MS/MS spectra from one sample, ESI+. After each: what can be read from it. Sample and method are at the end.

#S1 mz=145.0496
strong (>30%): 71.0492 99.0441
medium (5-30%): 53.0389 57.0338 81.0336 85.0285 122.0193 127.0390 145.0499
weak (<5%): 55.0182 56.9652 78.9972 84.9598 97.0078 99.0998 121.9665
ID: Composition C6H9O4+; not identified further. Observed at 1.6 min.
Assigned peaks: 145.0499: C6H9O4+ precursor | 127.0390: C6H7O3+ loss of H2O | 99.0441: C5H7O2+ loss of CH2O2 | 85.0285: C4H5O2+ loss of C2H4O2 | 81.0336: C5H5O+ loss of CH2O2 + H2O | 71.0492: C4H7O+ loss of C2H2O3 | 57.0338: C3H5O+ loss of C3H4O3 | 55.0182: C3H3O+ loss of C3H6O3 | 53.0389: C4H5+ loss of C2H4O4

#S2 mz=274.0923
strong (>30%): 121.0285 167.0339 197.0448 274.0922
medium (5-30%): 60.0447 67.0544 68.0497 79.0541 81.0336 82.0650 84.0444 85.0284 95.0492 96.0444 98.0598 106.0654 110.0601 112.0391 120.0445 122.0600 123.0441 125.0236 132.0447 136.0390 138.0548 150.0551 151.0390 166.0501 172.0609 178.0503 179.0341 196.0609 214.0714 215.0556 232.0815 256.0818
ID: Composition C11H16NO7+; not identified further. Likely class: Organooxygen compounds. Observed at 1.7 min.
Assigned peaks: 274.0922: C11H16NO7+ precursor | 256.0818: C11H14NO6+ loss of H2O | 232.0815: C9H14NO6+ loss of C2H2O | 215.0556: C9H11O6+ loss of C2H5NO | 214.0714: C9H12NO5+ loss of C2H4O2 | 197.0448: C9H9O5+ loss of C2H7NO2 | 196.0609: C9H10NO4+ loss of C2H6O3 | 179.0341: C9H7O4+ loss of C2H9NO3 | 178.0503: C9H8NO3+ loss of C2H8O4 | 172.0609: C7H10NO4+ | 167.0339: C8H7O4+ | 166.0501: C8H8NO3+ | 151.0390: C8H7O3+ | 150.0551: C8H8NO2+ | 138.0548: C7H8NO2+ | 136.0390: C7H6NO2+ | 132.0447: C8H6NO+ | 125.0236: C6H5O3+ | 123.0441: C7H7O2+ | 122.0600: C7H8NO+ | 121.0285: C7H5O2+ | 120.0445: C7H6NO+ | 112.0391: C5H6NO2+ | 110.0601: C6H8NO+ | 106.0654: C7H8N+ | 98.0598: C5H8NO+ | 96.0444: C5H6NO+ | 95.0492: C6H7O+ | 85.0284: C4H5O2+ | 84.0444: C4H6NO+ | 82.0650: C5H8N+ | 81.0336: C5H5O+ | 79.0541: C6H7+ | 68.0497: C4H6N+ | 67.0544: C5H7+ | 60.0447: C2H6NO+

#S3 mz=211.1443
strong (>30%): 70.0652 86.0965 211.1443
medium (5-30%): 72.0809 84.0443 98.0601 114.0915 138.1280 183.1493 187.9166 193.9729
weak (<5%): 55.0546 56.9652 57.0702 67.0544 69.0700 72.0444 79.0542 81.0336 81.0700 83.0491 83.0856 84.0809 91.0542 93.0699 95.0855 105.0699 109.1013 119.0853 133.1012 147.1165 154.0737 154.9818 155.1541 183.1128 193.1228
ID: Formula C11H18N2O2, ion [M+H]+. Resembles Cyclo(proline-leucine) (CC(C)CC1NC(=O)C2CCCN2C1=O) but not peak for peak; possibly an isomer. (Carboxylic acids and derivatives). Observed at 1.7 min.
Assigned peaks: 211.1443: C11H19N2O2+ precursor | 183.1493: C10H19N2O+ loss of CO | 155.1541: C9H19N2+ loss of C2O2 | 138.1280: C9H16N+ loss of C2H3NO2 | 114.0915: C6H12NO+ loss of C5H7NO | 98.0601: C5H8NO+ | 86.0965: C5H12N+ | 72.0444: C3H6NO+ | 70.0652: C4H8N+

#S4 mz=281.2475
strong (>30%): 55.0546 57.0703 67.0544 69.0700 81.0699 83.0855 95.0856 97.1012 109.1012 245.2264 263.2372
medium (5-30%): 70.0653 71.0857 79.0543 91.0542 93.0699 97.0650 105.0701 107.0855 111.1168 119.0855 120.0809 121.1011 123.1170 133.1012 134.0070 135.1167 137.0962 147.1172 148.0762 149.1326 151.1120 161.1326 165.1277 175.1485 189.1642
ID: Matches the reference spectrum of FA 18:2: C18H32O2, ion [M+H]+. Compound class: fatty acid. Observed at 1.6 min.
Assigned peaks: 263.2372: C18H31O+ loss of H2O | 245.2264: C18H29+ loss of 2 H2O | 165.1277: C11H17O+ | 151.1120: C10H15O+ | 149.1326: C11H17+ | 147.1172: C11H15+ | 135.1167: C10H15+ | 133.1012: C10H13+ | 123.1170: C9H15+ | 121.1011: C9H13+ | 119.0855: C9H11+ | 111.1168: C8H15+ | 109.1012: C8H13+ | 107.0855: C8H11+ | 105.0701: C8H9+ | 97.1012: C7H13+ | 97.0650: C6H9O+ | 95.0856: C7H11+ | 93.0699: C7H9+ | 91.0542: C7H7+ | 83.0855: C6H11+ | 81.0699: C6H9+ | 79.0543: C6H7+ | 71.0857: C5H11+ | 69.0700: C5H9+ | 67.0544: C5H7+ | 57.0703: C4H9+ | 55.0546: C4H7+

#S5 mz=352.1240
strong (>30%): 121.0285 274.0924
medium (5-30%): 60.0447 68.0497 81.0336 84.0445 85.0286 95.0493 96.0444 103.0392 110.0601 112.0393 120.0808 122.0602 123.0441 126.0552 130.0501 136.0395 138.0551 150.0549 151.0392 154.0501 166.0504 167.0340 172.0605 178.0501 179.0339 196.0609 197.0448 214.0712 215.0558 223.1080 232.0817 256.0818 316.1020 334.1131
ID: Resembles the [M+H]+ spectrum of Aceneuramic acid (CC(=O)NC(C(O)CC(=O)C(=O)O)C(O)C(O)C(O)CO, m/z 310.1133); the precursor differs by +C2H2O. Formula C13H21NO10, [M+H]+. Probably an acetyl group added; the site is not known. The scaffold is a hypothesis. Observed at 1.5 min.
Assigned peaks: 334.1131: C13H20NO9+ loss of H2O | 316.1020: C13H18NO8+ loss of 2 H2O | 274.0924: C11H16NO7+ loss of C2H6O3 | 256.0818: C11H14NO6+ loss of C2H8O4 | 232.0817: C9H14NO6+ | 215.0558: C9H11O6+ | 214.0712: C9H12NO5+ | 179.0339: C9H7O4+ | 178.0501: C9H8NO3+ | 172.0605: C7H10NO4+ | 167.0340: C8H7O4+ | 166.0504: C8H8NO3+ | 154.0501: C7H8NO3+ | 151.0392: C8H7O3+ | 150.0549: C8H8NO2+ | 138.0551: C7H8NO2+ | 136.0395: C7H6NO2+ | 130.0501: C5H8NO3+ | 126.0552: C6H8NO2+ | 123.0441: C7H7O2+ | 122.0602: C7H8NO+ | 121.0285: C7H5O2+ | 112.0393: C5H6NO2+ | 110.0601: C6H8NO+ | 103.0392: C4H7O3+ | 96.0444: C5H6NO+ | 95.0493: C6H7O+ | 85.0286: C4H5O2+ | 84.0445: C4H6NO+ | 81.0336: C5H5O+ | 68.0497: C4H6N+ | 60.0447: C2H6NO+

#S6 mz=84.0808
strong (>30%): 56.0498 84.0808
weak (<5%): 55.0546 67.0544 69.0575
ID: Composition C5H10N+; not identified further. Observed at 1.6 min.
Assigned peaks: 84.0808: C5H10N+ precursor | 67.0544: C5H7+ loss of NH3 | 56.0498: C3H6N+ loss of C2H4 | 55.0546: C4H7+ loss of CH3N

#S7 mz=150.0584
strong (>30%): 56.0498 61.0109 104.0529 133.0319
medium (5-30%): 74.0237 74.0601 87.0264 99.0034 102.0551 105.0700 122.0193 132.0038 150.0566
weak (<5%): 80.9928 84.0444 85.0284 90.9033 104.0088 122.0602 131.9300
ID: Neutral formula C5H11NO2S ([M+H]+); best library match Methionine, SMILES CSCCC(N)C(=O)O. A positional isomer or stereoisomer could give the same spectrum. Class: Carboxylic acids and derivatives. Observed at 1.5 min.
Assigned peaks: 133.0319: C5H9O2S+ loss of NH3 | 104.0529: C4H10NS+ loss of CH2O2 | 102.0551: C4H8NO2+ loss of CH4S | 87.0264: C4H7S+ loss of CH5NO2 | 85.0284: C4H5O2+ loss of CH7NS | 84.0444: C4H6NO+ loss of CH6OS | 74.0601: C3H8NO+ loss of C2H4OS | 74.0237: C2H4NO2+ loss of C3H8S | 61.0109: C2H5S+ loss of C3H7NO2 | 56.0498: C3H6N+ loss of C2H6O2S

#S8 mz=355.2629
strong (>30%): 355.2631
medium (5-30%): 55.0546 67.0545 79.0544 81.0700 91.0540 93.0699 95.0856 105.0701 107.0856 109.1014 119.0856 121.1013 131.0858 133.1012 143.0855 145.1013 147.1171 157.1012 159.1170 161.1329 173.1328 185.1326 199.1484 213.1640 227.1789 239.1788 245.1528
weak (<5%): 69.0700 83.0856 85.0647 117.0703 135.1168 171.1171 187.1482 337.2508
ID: Composition C24H35O2+; not identified further. Likely class: Steroids and steroid derivatives. Observed at 1.5 min.
Assigned peaks: 355.2631: C24H35O2+ precursor | 245.1528: C16H21O2+ | 239.1788: C18H23+ | 227.1789: C17H23+ | 213.1640: C16H21+ | 199.1484: C15H19+ | 187.1482: C14H19+ | 185.1326: C14H17+ | 173.1328: C13H17+ | 171.1171: C13H15+ | 161.1329: C12H17+ | 159.1170: C12H15+ | 157.1012: C12H13+ | 147.1171: C11H15+ | 145.1013: C11H13+ | 143.0855: C11H11+ | 135.1168: C10H15+ | 133.1012: C10H13+ | 131.0858: C10H11+ | 121.1013: C9H13+ | 119.0856: C9H11+ | 117.0703: C9H9+ | 109.1014: C8H13+ | 107.0856: C8H11+ | 105.0701: C8H9+ | 95.0856: C7H11+ | 93.0699: C7H9+ | 91.0540: C7H7+ | 85.0647: C5H9O+ | 83.0856: C6H11+ | 81.0700: C6H9+ | 79.0544: C6H7+ | 69.0700: C5H9+ | 67.0545: C5H7+ | 55.0546: C4H7+

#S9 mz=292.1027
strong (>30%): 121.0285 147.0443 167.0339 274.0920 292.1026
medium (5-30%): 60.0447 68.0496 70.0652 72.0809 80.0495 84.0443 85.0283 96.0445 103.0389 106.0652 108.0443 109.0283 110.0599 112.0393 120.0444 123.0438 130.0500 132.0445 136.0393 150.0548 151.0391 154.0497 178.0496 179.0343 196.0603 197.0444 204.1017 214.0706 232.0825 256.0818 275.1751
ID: Composition C11H18NO8+; not identified further. Likely class: Organooxygen compounds. Observed at 1.5 min.
Assigned peaks: 292.1026: C11H18NO8+ precursor | 274.0920: C11H16NO7+ loss of H2O | 256.0818: C11H14NO6+ loss of 2 H2O | 232.0825: C9H14NO6+ loss of C2H4O2 | 214.0706: C9H12NO5+ loss of C2H6O3 | 197.0444: C9H9O5+ loss of C2H9NO3 | 196.0603: C9H10NO4+ loss of C2H8O4 | 179.0343: C9H7O4+ | 178.0496: C9H8NO3+ | 167.0339: C8H7O4+ | 154.0497: C7H8NO3+ | 151.0391: C8H7O3+ | 150.0548: C8H8NO2+ | 147.0443: C9H7O2+ | 136.0393: C7H6NO2+ | 132.0445: C8H6NO+ | 130.0500: C5H8NO3+ | 123.0438: C7H7O2+ | 121.0285: C7H5O2+ | 120.0444: C7H6NO+ | 112.0393: C5H6NO2+ | 110.0599: C6H8NO+ | 109.0283: C6H5O2+ | 108.0443: C6H6NO+ | 106.0652: C7H8N+ | 103.0389: C4H7O3+ | 96.0445: C5H6NO+ | 85.0283: C4H5O2+ | 84.0443: C4H6NO+ | 80.0495: C5H6N+ | 72.0809: C4H10N+ | 70.0652: C4H8N+ | 68.0496: C4H6N+ | 60.0447: C2H6NO+

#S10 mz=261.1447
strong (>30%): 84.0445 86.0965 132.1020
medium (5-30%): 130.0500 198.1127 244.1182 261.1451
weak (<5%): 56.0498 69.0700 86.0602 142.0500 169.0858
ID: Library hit: gamma-Glutamylleucine; C11H20N2O5; [M+H]+; CC(C)CC(NC(=O)CCC(N)C(=O)O)C(=O)O. Stereochemistry is not determined. Class: Organic acids and derivatives > Carboxylic acids and derivatives. Observed at 1.7 min.
Assigned peaks: 261.1451: C11H21N2O5+ precursor | 244.1182: C11H18NO5+ loss of NH3 | 198.1127: C10H16NO3+ loss of CH5NO2 | 169.0858: C9H13O3+ loss of C2H8N2O2 | 142.0500: C6H8NO3+ | 132.1020: C6H14NO2+ | 130.0500: C5H8NO3+ | 86.0965: C5H12N+ | 86.0602: C4H8NO+ | 84.0445: C4H6NO+ | 56.0498: C3H6N+

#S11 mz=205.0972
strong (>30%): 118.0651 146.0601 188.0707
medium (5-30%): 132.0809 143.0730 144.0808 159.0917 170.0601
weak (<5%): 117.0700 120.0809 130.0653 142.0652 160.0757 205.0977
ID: Tryptophan, C11H12N2O2, [M+H]+, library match (level 2). SMILES c1ccc2[nH]cc(CC(N)C(=O)O)c2c1 Regioisomers cannot be ruled out by MS2. Belongs to Indoles and derivatives. Observed at 1.6 min.
Assigned peaks: 205.0977: C11H13N2O2+ precursor | 188.0707: C11H10NO2+ loss of NH3 | 170.0601: C11H8NO+ loss of H2O + NH3 | 160.0757: C10H10NO+ loss of CH3NO | 159.0917: C10H11N2+ tryptophan immonium | 146.0601: C9H8NO+ loss of C2H5NO | 144.0808: C10H10N+ loss of CH3NO2 | 142.0652: C10H8N+ loss of CH5NO2 | 132.0809: C9H10N+ (piece *Cc1c[nH]c2ccccc12) | 130.0653: C9H8N+ indolylmethyl (quinolinium) | 118.0651: C8H8N+ (piece *c1c[nH]c2ccccc12) | 117.0700: C9H9+ loss of C2H4N2O2

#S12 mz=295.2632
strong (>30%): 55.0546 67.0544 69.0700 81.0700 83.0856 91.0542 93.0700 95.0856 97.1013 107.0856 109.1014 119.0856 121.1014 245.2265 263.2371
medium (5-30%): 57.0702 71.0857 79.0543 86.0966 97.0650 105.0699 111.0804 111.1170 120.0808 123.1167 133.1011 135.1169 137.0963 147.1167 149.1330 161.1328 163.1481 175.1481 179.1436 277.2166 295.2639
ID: Lipid FA 18:1;O methyl ester (C19H36O3, [M+H-H2O]+), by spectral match. The places of the oxygens and of any double bond are not determined. Compound class: fatty acid ester. Observed at 1.6 min.
Assigned peaks: 295.2639: C19H35O2+ precursor | 263.2371: C18H31O+ loss of CH4O | 245.2265: C18H29+ loss of CH6O2 | 179.1436: C12H19O+ | 163.1481: C12H19+ | 161.1328: C12H17+ | 149.1330: C11H17+ | 147.1167: C11H15+ | 137.0963: C9H13O+ | 135.1169: C10H15+ | 133.1011: C10H13+ | 123.1167: C9H15+ | 121.1014: C9H13+ | 119.0856: C9H11+ | 111.1170: C8H15+ | 111.0804: C7H11O+ | 109.1014: C8H13+ | 107.0856: C8H11+ | 105.0699: C8H9+ | 97.1013: C7H13+ | 97.0650: C6H9O+ | 95.0856: C7H11+ | 93.0700: C7H9+ | 91.0542: C7H7+ | 83.0856: C6H11+ | 81.0700: C6H9+ | 79.0543: C6H7+ | 71.0857: C5H11+ | 69.0700: C5H9+ | 67.0544: C5H7+ | 57.0702: C4H9+ | 55.0546: C4H7+

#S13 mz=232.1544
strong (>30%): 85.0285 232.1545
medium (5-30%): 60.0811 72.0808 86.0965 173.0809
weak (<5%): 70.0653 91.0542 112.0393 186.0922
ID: Lipid: CAR 4:0 (C11H21NO4, [M+H]+). The spectrum gives chain length, not branching or attachment site. Observed at 1.6 min.
Assigned peaks: 232.1545: C11H22NO4+ precursor | 173.0809: C8H13O4+ loss of C3H9N | 86.0965: C5H12N+ | 85.0285: C4H5O2+ | 72.0808: C4H10N+ | 60.0811: C3H10N+

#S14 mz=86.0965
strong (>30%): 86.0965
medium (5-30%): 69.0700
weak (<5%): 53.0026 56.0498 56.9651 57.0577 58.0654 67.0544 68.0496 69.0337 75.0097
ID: Composition C5H12N+; not identified further. Possibly formed in the source. Observed at 1.5 min.
Assigned peaks: 86.0965: C5H12N+ precursor | 69.0700: C5H9+ loss of NH3 | 58.0654: C3H8N+ loss of C2H4

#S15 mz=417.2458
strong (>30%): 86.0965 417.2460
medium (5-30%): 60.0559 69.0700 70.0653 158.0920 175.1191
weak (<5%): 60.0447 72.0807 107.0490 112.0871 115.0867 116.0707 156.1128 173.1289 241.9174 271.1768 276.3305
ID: Ion C17H33N6O6+, likely [M+H]+ of C17H32N6O6; structure open. Likely class: Polypeptides. Observed at 1.6 min.
Assigned peaks: 417.2460: C17H33N6O6+ precursor | 175.1191: C6H15N4O2+ | 158.0920: C6H12N3O2+ | 156.1128: C7H14N3O+ | 116.0707: C5H10NO2+ | 86.0965: C5H12N+ | 70.0653: C4H8N+ | 69.0700: C5H9+ | 60.0447: C2H6NO+

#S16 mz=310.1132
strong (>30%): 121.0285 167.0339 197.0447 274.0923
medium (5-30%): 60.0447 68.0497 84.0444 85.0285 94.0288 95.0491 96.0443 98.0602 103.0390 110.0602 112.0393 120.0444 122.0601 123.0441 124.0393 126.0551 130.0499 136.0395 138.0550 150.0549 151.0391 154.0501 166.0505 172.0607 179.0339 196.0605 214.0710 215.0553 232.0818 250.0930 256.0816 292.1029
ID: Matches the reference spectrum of N-acetylneuraminate. Formula C11H19NO9, ion [M+H]+, structure CC(=O)NC1C(O)CC(O)(C(=O)O)OC1C(O)C(O)CO. Could also be Aceneuramic acid (CC(=O)NC(C(O)CC(=O)C(=O)O)C(O)C(O)C(O)CO). (Organic oxygen compounds > Organooxygen compounds). Observed at 1.7 min.
Assigned peaks: 292.1029: C11H18NO8+ loss of H2O | 274.0923: C11H16NO7+ loss of 2 H2O | 256.0816: C11H14NO6+ loss of 3 H2O | 250.0930: C9H16NO7+ loss of C2H4O2 | 232.0818: C9H14NO6+ loss of C2H6O3 | 215.0553: C9H11O6+ loss of C2H9NO3 | 214.0710: C9H12NO5+ loss of C2H8O4 | 197.0447: C9H9O5+ | 196.0605: C9H10NO4+ | 179.0339: C9H7O4+ | 172.0607: C7H10NO4+ | 167.0339: C8H7O4+ | 166.0505: C8H8NO3+ | 154.0501: C7H8NO3+ | 151.0391: C8H7O3+ | 150.0549: C8H8NO2+ | 138.0550: C7H8NO2+ | 136.0395: C7H6NO2+ | 130.0499: C5H8NO3+ | 126.0551: C6H8NO2+ | 124.0393: C6H6NO2+ | 123.0441: C7H7O2+ | 122.0601: C7H8NO+ | 121.0285: C7H5O2+ | 120.0444: C7H6NO+ | 112.0393: C5H6NO2+ | 110.0602: C6H8NO+ | 103.0390: C4H7O3+ | 96.0443: C5H6NO+ | 95.0491: C6H7O+ | 94.0288: C5H4NO+ | 85.0285: C4H5O2+ | 84.0444: C4H6NO+ | 68.0497: C4H6N+ | 60.0447: C2H6NO+

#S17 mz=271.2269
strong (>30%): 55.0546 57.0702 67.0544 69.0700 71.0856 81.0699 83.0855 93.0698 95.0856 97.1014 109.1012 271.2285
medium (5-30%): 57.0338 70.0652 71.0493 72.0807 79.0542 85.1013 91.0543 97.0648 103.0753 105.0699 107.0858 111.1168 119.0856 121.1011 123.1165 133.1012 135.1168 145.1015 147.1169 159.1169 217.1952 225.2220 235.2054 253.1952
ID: Formula only (level 4): ion C16H31O3+; adduct uncertain. Observed at 1.5 min.
Assigned peaks: 271.2285: C16H31O3+ precursor | 235.2054: C16H27O+ loss of 2 H2O | 225.2220: C15H29O+ loss of CH2O2 | 217.1952: C16H25+ loss of 3 H2O | 147.1169: C11H15+ | 145.1015: C11H13+ | 135.1168: C10H15+ | 133.1012: C10H13+ | 123.1165: C9H15+ | 121.1011: C9H13+ | 119.0856: C9H11+ | 111.1168: C8H15+ | 109.1012: C8H13+ | 107.0858: C8H11+ | 105.0699: C8H9+ | 103.0753: C5H11O2+ | 97.1014: C7H13+ | 97.0648: C6H9O+ | 95.0856: C7H11+ | 93.0698: C7H9+ | 91.0543: C7H7+ | 85.1013: C6H13+ | 83.0855: C6H11+ | 81.0699: C6H9+ | 79.0542: C6H7+ | 71.0856: C5H11+ | 71.0493: C4H7O+ | 69.0700: C5H9+ | 67.0544: C5H7+ | 57.0702: C4H9+ | 57.0338: C3H5O+ | 55.0546: C4H7+

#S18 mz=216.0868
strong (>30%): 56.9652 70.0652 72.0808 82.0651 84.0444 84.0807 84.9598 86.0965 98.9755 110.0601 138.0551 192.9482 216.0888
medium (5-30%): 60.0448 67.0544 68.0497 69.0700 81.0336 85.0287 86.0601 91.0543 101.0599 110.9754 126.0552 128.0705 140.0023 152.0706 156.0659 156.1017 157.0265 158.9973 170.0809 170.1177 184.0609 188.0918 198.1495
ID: Composition C9H14NO5+; not identified further. Observed at 1.6 min.
Assigned peaks: 216.0888: C9H14NO5+ precursor | 188.0918: C8H14NO4+ loss of CO | 184.0609: C8H10NO4+ loss of CH4O | 170.0809: C8H12NO3+ loss of CH2O2 | 156.0659: C7H10NO3+ loss of C2H4O2 | 152.0706: C8H10NO2+ loss of CH2O2 + H2O | 138.0551: C7H8NO2+ loss of C2H6O3 | 128.0705: C6H10NO2+ loss of C3H4O3 | 126.0552: C6H8NO2+ loss of C3H6O3 | 110.0601: C6H8NO+ | 101.0599: C5H9O2+ | 91.0543: C7H7+ | 86.0965: C5H12N+ | 86.0601: C4H8NO+ | 85.0287: C4H5O2+ | 84.0807: C5H10N+ | 84.0444: C4H6NO+ | 82.0651: C5H8N+ | 81.0336: C5H5O+ | 72.0808: C4H10N+ | 70.0652: C4H8N+ | 69.0700: C5H9+ | 68.0497: C4H6N+ | 67.0544: C5H7+ | 60.0448: C2H6NO+

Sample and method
Species: Mus musculus
Acquired on: Q Exactive
Preparation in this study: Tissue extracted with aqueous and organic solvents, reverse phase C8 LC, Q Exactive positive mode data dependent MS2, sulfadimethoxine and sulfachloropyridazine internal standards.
Sample: time: 89 days post infection; treatment: uninfected control; distance from anus: 10 cm; method: C8 reverse phase, positive mode, Q Exactive ddMS2; setting: ileum; health: healthy; material: small intestine tissue
Dataset: Mice GIMap Small-Intestine Positive
Repository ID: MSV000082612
